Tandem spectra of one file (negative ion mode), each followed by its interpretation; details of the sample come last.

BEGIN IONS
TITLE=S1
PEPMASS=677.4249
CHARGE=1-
134.038 15
165.129 15 C11H17O-
171.103 7 C9H15O3-
193.051 18
193.085 11 C9H14NaO3-
207.100 14 C10H16NaO3-
211.134 15 C12H19O3-
219.101 5 C11H16NaO3-
221.117 10 C11H18NaO3-
229.145 9 C12H21O4-
231.101 8 C12H16NaO3-
233.116 73 C12H18NaO3-
249.113 10 C14H17O4-
251.115 11
251.127 10 C12H20NaO4-
261.111 15 C13H18NaO4-
313.180 5 C18H26NaO3-
327.218 70 C18H31O5-
331.189 9 C18H28NaO4-
349.200 100 C18H30NaO5-
350.204 7
677.419 12 precursor
END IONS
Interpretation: FA 18:2;O3, C18H32O5, [2M+Na-2H]- (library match). Energy setting: 27.5.

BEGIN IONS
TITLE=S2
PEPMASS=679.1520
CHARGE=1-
59.014 22 C2H3O2-
85.030 5 C4H5O2-
85.066 5 C5H9O-
113.025 8 C5H5O3-
113.061 9 C6H9O2-
131.072 44 C6H11O3-
173.082 24 C8H13O4-
175.025 4 C6H7O6-
285.041 100 C15H9O6-
286.044 6
461.073 23 C21H17O12-
END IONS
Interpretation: Likely formula C30H32O18 ([M-H]-, ion C30H31O18-). Class: Flavonoids. Energy setting: 27.5.

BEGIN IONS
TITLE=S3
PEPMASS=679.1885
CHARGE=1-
59.014 7 C2H3O2-
99.009 5 C4H3O3-
133.030 19 C8H5O2-
134.038 8
135.045 100 C8H7O2-
161.025 53 C9H5O3-
179.035 62 C9H7O4-
635.199 52 C30H35O15-
636.202 4
END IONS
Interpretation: Likely formula C31H36O17 ([M-H]-, ion C31H35O17-). Energy setting: 27.5.

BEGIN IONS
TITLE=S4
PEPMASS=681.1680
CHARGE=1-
59.014 5 C2H3O2-
110.001 18
124.017 5
137.996 6
139.004 7
152.012 7
165.991 16
227.071 4 C14H11O3-
243.066 31 C14H11O4-
253.051 6 C15H9O4-
269.045 7 C15H9O5-
270.054 15 C15H10O5-•
271.061 100 C15H11O5-
272.066 5
357.135 5 C20H21O6-
433.114 49 C21H21O10-
475.125 96 C23H23O11-
476.129 5
637.177 8 C29H33O16-
END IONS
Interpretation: Likely formula C30H34O18 ([M-H]-, ion C30H33O18-). Energy setting: 27.5.

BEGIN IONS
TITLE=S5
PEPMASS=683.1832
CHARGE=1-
185.025 10
189.020 11
190.028 33 C10H6O4-•
191.035 93 C10H7O4-
211.040 19 C13H7O3-
213.020 65
214.027 39
215.035 13 C12H7O4-
217.015 13
227.035 14 C13H7O4-
228.043 9
239.035 10
256.038 32 C14H8O5-•
257.046 86 C14H9O5-
274.048 7
275.057 19 C14H11O6-
299.056 12 C16H11O6-
395.098 61 C18H19O10-
461.109 100 C22H21O11-
479.120 62 C22H23O12-
503.119 8 C24H23O12-
683.184 8 precursor
END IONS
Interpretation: Likely formula C30H36O18 ([M-H]-, ion C30H35O18-). Energy setting: 27.5.

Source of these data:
Species named by the depositors: Scutellaria barbata
MS platform: Q Exactive
Data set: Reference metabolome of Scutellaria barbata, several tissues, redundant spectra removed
